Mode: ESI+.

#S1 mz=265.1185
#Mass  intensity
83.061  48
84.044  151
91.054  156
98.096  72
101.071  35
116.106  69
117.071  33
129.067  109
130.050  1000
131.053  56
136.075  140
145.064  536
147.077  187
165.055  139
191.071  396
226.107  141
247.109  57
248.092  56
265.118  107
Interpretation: The ion is C13H17N2O4+. Observed at 153 s.
Peaks:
m/z 265.118 C13H17N2O4+ (precursor)
m/z 248.092 C13H14NO4+ (loss of NH3)
m/z 226.107 C11H16NO4+ (loss of C2HN)
m/z 191.071 C11H11O3+ (loss of C2H6N2O)
m/z 165.055 C9H9O3+ (loss of C4H8N2O)
m/z 147.077 C5H11N2O3+ (loss of C8H6O)
m/z 145.064 C10H9O+ (loss of C3H8N2O3)
m/z 136.075 C8H10NO+ (loss of C5H7NO3)
m/z 130.050 C5H8NO3+ (loss of C8H9NO)
m/z 98.096 C6H12N+ (loss of C7H5NO4)
m/z 91.054 C7H7+ (loss of C6H10N2O4)
m/z 84.044 C4H6NO+ (loss of C9H11NO3)
m/z 83.061 C4H7N2+ (loss of C9H10O4)

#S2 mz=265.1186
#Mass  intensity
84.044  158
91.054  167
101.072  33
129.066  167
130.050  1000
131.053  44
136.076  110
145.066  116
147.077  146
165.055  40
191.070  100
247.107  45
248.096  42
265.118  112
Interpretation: [M+H]+, C13H16N2O4, NC(=O)CCC(NC(=O)Cc1ccccc1)C(=O)O, Phenylacetylglutamine [level 2]. Observed at 154 s.
Peaks:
m/z 265.118 C13H17N2O4+ (precursor)
m/z 247.107 C13H15N2O3+ (loss of H2O)
m/z 147.077 C5H11N2O3+ (piece *NC(CCC(N)=O)C(=O)O)
m/z 136.076 C8H10NO+ (piece *NC(=O)Cc1ccccc1)
m/z 130.050 C5H8NO3+ (piece *C(CCC(N)=O)C(=O)O)
m/z 129.066 C5H9N2O2+ (loss of C8H8O2)
m/z 101.072 C4H9N2O+ (loss of C9H8O3)
m/z 91.054 C7H7+ benzyl/tropylium
m/z 84.044 C4H6NO+ (loss of C9H11NO3)

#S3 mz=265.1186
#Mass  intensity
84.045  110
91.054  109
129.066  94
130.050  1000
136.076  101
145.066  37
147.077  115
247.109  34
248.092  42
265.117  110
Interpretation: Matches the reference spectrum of Phenylacetylglutamine. Formula C13H16N2O4, ion [M+H]+, structure NC(=O)CCC(NC(=O)Cc1ccccc1)C(=O)O. Observed at 155 s.
Peaks:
m/z 265.117 C13H17N2O4+ (precursor)
m/z 248.092 C13H14NO4+ (loss of NH3)
m/z 147.077 C5H11N2O3+ (piece *NC(CCC(N)=O)C(=O)O)
m/z 136.076 C8H10NO+ (piece *NC(=O)Cc1ccccc1)
m/z 130.050 C5H8NO3+ (piece *C(CCC(N)=O)C(=O)O)
m/z 129.066 C5H9N2O2+ (loss of C8H8O2)
m/z 91.054 C7H7+ benzyl/tropylium
m/z 84.045 C4H6NO+ (loss of C9H11NO3)

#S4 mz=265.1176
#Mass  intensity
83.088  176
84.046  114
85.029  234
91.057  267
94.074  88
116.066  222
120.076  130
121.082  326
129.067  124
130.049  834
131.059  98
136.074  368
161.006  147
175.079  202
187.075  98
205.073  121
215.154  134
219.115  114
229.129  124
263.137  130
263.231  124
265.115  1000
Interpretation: Unassigned. Observed at 158 s.

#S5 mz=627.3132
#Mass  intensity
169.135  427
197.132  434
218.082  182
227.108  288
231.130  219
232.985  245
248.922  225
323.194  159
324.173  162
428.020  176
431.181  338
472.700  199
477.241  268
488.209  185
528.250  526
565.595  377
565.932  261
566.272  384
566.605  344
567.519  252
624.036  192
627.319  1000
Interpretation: Unassigned. Observed at 161 s.

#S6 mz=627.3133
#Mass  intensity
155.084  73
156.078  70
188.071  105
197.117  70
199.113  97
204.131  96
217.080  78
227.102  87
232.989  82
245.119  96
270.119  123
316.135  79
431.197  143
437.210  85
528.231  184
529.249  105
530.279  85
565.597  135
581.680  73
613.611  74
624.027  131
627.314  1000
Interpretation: No confident match or formula. Observed at 162 s.

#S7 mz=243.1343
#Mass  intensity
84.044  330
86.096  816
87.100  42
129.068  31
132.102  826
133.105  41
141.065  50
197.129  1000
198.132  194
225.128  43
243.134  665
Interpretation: The ion is C11H19N2O4+. Observed at 166 s.
Peaks:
m/z 243.134 C11H19N2O4+ (precursor)
m/z 197.129 C10H17N2O2+ (loss of CH2O2)
m/z 132.102 C6H14NO2+ (loss of C5H5NO2)
m/z 86.096 C5H12N+ (loss of C6H7NO4)
m/z 84.044 C4H6NO+ (loss of C7H13NO3)

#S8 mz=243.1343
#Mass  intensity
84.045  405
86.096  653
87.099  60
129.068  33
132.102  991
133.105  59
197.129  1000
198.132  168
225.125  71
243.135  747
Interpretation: The ion is C11H19N2O4+. Observed at 167 s.
Peaks:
m/z 243.135 C11H19N2O4+ (precursor)
m/z 197.129 C10H17N2O2+ (loss of CH2O2)
m/z 132.102 C6H14NO2+ (loss of C5H5NO2)
m/z 86.096 C5H12N+ (loss of C6H7NO4)
m/z 84.045 C4H6NO+ (loss of C7H13NO3)

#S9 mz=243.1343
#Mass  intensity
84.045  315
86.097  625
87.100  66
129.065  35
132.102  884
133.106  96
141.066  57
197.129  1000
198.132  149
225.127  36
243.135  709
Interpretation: Level 3: related to the [M+H]+ ion of Pyroglutamylvaline, CC(C)C(NC(=O)C1CCC(=O)N1)C(=O)O, with +CH2 (+14.0157 Da). Formula C11H18N2O4, [M+H]+. Probably one more CH2 (methylated form or homolog); the site is not known. The scaffold is a hypothesis. Observed at 168 s.
Peaks:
m/z 243.135 C11H19N2O4+ (precursor)
m/z 197.129 C10H17N2O2+ (loss of CH2O2)
m/z 132.102 C6H14NO2+ (loss of C5H5NO2)
m/z 129.065 C5H9N2O2+ (loss of C6H10O2)
m/z 86.097 C5H12N+ (loss of C6H7NO4)
m/z 84.045 C4H6NO+ (loss of C7H13NO3)

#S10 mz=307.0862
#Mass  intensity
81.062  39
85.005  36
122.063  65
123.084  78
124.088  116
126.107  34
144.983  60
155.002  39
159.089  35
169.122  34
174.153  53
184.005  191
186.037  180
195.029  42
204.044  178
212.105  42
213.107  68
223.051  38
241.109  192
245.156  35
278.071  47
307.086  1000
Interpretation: Ion C13H15N4O3S+, likely [M+H]+ of C13H14N4O3S; structure open. Observed at 170 s.
Structure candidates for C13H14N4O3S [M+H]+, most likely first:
C=Nc1ccc(S(=O)(=O)Nc2nc(C)cc(C)n2)cc1O (in silico) (0.11)
formylsulfamethin, Cc1cc(NS(=O)(=O)c2ccc(NC=O)cc2)nc(C)n1 (0.04)
CC(=O)Nc1ccc(S(=O)(=O)Nc2nccc(C)n2)cc1 (0.04)
Cc1cc(C)nc(NS(=O)(=O)c2ccc(NC=O)cc2)n1 (0.04)
C=Nc1ccc(S(=O)(=O)Nc2nc(C)cc(C)n2)c(O)c1 (in silico) (0.03)
other (0.74)
Peaks:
m/z 307.086 C13H15N4O3S+ (precursor)
m/z 241.109 C13H13N4O+ (loss of H2O2S)
m/z 223.051 C13H7N2O2+ (loss of H8N2OS)
m/z 212.105 C12H12N4+•
m/z 204.044 C6H10N3O3S+ (loss of C7H5N)
m/z 186.037 C11H8NS+ (loss of C2H7N3O3)
m/z 184.005 C5H4N4O2S+•
m/z 159.089 C5H11N4O2+ (loss of C8H4OS)
m/z 155.002 C4H3N4OS+ (loss of C9H12O2)
m/z 144.983 C4H3NO3S+•
m/z 124.088 C6H10N3+ (loss of C7H5NO3S)

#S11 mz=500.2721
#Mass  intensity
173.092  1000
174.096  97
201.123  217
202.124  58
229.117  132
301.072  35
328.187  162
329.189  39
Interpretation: Ion C22H38N5O8+, likely [M+H]+ of C22H37N5O8; structure open. Observed at 170 s.
Structure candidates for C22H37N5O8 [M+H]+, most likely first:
CC(C)CC(NC(=O)C(N)CC(=O)O)C(=O)NC(C(=O)N1CCCC1C(=O)NCC(=O)O)C(C)C (in silico) (0.06)
CC(C)CC(N)C(=O)NC(CC(=O)O)C(=O)NC(C(=O)N1CCCC1C(=O)NCC(=O)O)C(C)C (in silico) (0.04)
other (0.90)
Peaks:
m/z 328.187 C15H26N3O5+ (loss of C7H12N2O3)
m/z 229.117 C8H15N5O3+•
m/z 201.123 C9H17N2O3+
m/z 173.092 C7H13N2O3+

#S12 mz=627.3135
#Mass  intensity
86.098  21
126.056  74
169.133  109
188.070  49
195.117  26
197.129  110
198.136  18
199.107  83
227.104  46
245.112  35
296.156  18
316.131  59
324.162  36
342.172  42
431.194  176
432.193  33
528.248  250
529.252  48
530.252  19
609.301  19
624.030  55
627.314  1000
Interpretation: Ion C31H43N6O8+, likely [M+H]+ of C31H42N6O8; structure open. Observed at 176 s.
Structure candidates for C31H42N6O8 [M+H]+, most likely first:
CC(C)C(N)C(=O)N1CCCC1C(=O)N1CCCC1C(=O)NC(CCC(=O)O)C(=O)NC(Cc1c[nH]c2ccccc12)C(=O)O (in silico) (0.23)
other (0.77)
Peaks:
m/z 627.314 C31H43N6O8+ (precursor)
m/z 432.193 C25H26N3O4+ (loss of C6H17N3O4)
m/z 342.172 C21H20N5+
m/z 324.162 C23H20N2+•
m/z 296.156 C9H22N5O6+
m/z 245.112 C8H15N5O4+•
m/z 227.104 C11H11N6+
m/z 199.107 C9H15N2O3+
m/z 197.129 C10H17N2O2+
m/z 195.117 C15H15+
m/z 188.070 C9H8N4O+•
m/z 169.133 C9H17N2O+
m/z 126.056 C6H8NO2+

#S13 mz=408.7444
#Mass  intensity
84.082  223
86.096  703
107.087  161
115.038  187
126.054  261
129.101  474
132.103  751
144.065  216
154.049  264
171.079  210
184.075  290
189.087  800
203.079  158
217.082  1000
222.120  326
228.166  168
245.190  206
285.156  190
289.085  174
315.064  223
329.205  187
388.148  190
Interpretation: Unassigned. Observed at 179 s.

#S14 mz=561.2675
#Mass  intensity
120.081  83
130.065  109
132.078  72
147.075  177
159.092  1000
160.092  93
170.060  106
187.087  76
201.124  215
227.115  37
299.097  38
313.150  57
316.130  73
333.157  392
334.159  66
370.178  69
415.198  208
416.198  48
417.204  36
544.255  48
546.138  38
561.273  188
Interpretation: Ion C26H37N6O8+, likely [M+H]+ of C26H36N6O8; structure open. Observed at 195 s.
Structure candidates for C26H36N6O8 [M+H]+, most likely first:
CCC(C)C(NC(=O)C(N)CC(=O)O)C(=O)NC(Cc1c[nH]c2ccccc12)C(=O)NC(CCC(N)=O)C(=O)O (in silico) (0.11)
CC(C)CC(NC(=O)C(N)CC(=O)O)C(=O)NC(Cc1c[nH]c2ccccc12)C(=O)NC(CCC(N)=O)C(=O)O (in silico) (0.07)
other (0.82)
Peaks:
m/z 561.273 C26H37N6O8+ (precursor)
m/z 416.198 C25H26N3O3+ (loss of CH11N3O5)
m/z 415.198 C21H27N4O5+ (loss of C5H10N2O3)
m/z 333.157 C16H21N4O4+
m/z 316.130 C16H18N3O4+
m/z 313.150 C13H21N4O5+
m/z 201.124 C9H17N2O3+
m/z 187.087 C11H11N2O+
m/z 170.060 C11H8NO+
m/z 159.092 C10H11N2+
m/z 130.065 C9H8N+
m/z 120.081 C8H10N+

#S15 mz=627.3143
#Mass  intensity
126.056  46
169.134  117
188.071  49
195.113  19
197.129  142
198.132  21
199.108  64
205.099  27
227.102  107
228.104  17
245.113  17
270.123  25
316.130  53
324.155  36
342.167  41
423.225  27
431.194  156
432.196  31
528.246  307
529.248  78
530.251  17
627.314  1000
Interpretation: Ion C31H43N6O8+, likely [M+H]+ of C31H42N6O8; structure open. Observed at 195 s.
Structure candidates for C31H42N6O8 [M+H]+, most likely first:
CC(C)C(N)C(=O)N1CCCC1C(=O)N1CCCC1C(=O)NC(CCC(=O)O)C(=O)NC(Cc1c[nH]c2ccccc12)C(=O)O (in silico) (0.23)
other (0.77)
Peaks:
m/z 627.314 C31H43N6O8+ (precursor)
m/z 528.246 C26H34N5O7+ (loss of C5H9NO)
m/z 342.167 C15H24N3O6+
m/z 324.155 C15H22N3O5+
m/z 316.130 C16H18N3O4+
m/z 245.113 C10H17N2O5+
m/z 227.102 C8H13N5O3+•
m/z 199.108 C9H15N2O3+
m/z 197.129 C10H17N2O2+
m/z 195.113 C10H15N2O2+
m/z 188.071 C11H10NO2+
m/z 169.134 C9H17N2O+
m/z 126.056 C6H8NO2+

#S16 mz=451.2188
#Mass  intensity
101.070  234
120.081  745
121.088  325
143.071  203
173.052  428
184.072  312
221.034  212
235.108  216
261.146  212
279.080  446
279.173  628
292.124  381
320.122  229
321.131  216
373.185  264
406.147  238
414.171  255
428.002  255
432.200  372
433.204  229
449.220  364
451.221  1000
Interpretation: Unknown. Observed at 205 s.

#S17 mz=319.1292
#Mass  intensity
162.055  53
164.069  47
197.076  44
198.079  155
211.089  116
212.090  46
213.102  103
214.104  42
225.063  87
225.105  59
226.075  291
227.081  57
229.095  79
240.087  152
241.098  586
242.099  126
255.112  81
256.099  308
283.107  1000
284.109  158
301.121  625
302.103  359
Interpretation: Ion C16H19N2O5+, likely [M+H]+ of C16H18N2O5; structure open. Observed at 207 s.
Structure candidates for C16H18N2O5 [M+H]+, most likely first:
C=CC1=C(C)C(=O)NC1(O)C=C1NC(=O)C(CCC(=O)O)=C1C (0.19)
C=CC1=C(C)C(=O)NC1=CC1(O)NC(=O)C(CCC(=O)O)=C1C (0.08)
C=CC1=C(C)C(O)(C=C2NC(=O)C(CCC(=O)O)=C2C)NC1=O (0.06)
other (0.67)
Peaks:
m/z 302.103 C16H16NO5+ (loss of NH3)
m/z 283.107 C16H15N2O3+ (loss of 2 H2O)
m/z 241.098 C14H13N2O2+ (loss of C2H6O3)
m/z 240.087 C11H14NO5+ (loss of C5H5N)
m/z 226.075 C13H10N2O2+•
m/z 213.102 C13H13N2O+ (loss of C3H6O4)
m/z 198.079 C12H10N2O+•
m/z 162.055 C9H8NO2+ (loss of C7H11NO3)

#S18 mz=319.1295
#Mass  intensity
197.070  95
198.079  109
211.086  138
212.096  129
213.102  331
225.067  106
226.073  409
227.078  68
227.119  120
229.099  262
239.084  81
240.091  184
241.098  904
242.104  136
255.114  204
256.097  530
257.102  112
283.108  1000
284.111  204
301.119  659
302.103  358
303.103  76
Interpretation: Ion C16H19N2O5+, likely [M+H]+ of C16H18N2O5; structure open. Observed at 212 s.
Structure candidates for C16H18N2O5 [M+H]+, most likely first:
C=CC1=C(C)C(=O)NC1(O)C=C1NC(=O)C(CCC(=O)O)=C1C (0.19)
C=CC1=C(C)C(=O)NC1=CC1(O)NC(=O)C(CCC(=O)O)=C1C (0.08)
C=CC1=C(C)C(O)(C=C2NC(=O)C(CCC(=O)O)=C2C)NC1=O (0.06)
other (0.67)
Peaks:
m/z 302.103 C16H16NO5+ (loss of NH3)
m/z 301.119 C16H17N2O4+ (loss of H2O)
m/z 283.108 C16H15N2O3+ (loss of 2 H2O)
m/z 256.097 C15H14NO3+ (loss of CH5NO2)
m/z 255.114 C15H15N2O2+ (loss of CH2O2 + H2O)
m/z 242.104 C14H14N2O2+•
m/z 241.098 C14H13N2O2+ (loss of C2H6O3)
m/z 225.067 C13H9N2O2+ (loss of C3H10O3)
m/z 213.102 C13H13N2O+ (loss of C3H6O4)
m/z 211.086 C13H11N2O+ (loss of C3H8O4)
m/z 198.079 C12H10N2O+•

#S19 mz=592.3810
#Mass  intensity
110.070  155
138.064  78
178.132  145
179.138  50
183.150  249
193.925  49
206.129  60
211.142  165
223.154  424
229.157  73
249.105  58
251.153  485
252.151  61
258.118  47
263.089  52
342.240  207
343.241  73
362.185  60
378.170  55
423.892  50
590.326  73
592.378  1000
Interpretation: Unassigned. Observed at 214 s.

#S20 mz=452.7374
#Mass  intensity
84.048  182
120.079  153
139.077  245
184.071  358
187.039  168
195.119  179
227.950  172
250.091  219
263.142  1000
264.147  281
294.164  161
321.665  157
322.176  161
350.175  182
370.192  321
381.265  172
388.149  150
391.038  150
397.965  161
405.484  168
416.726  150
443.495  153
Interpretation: No annotation. Observed at 214 s.

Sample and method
Organism: Homo sapiens
Mass spectrometer: maXis 4G
Preparation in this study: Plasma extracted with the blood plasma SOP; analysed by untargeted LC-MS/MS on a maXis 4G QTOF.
Clinical group: healthy
Material: blood plasma
Data set: Nobel twin study blood plasma
Accession: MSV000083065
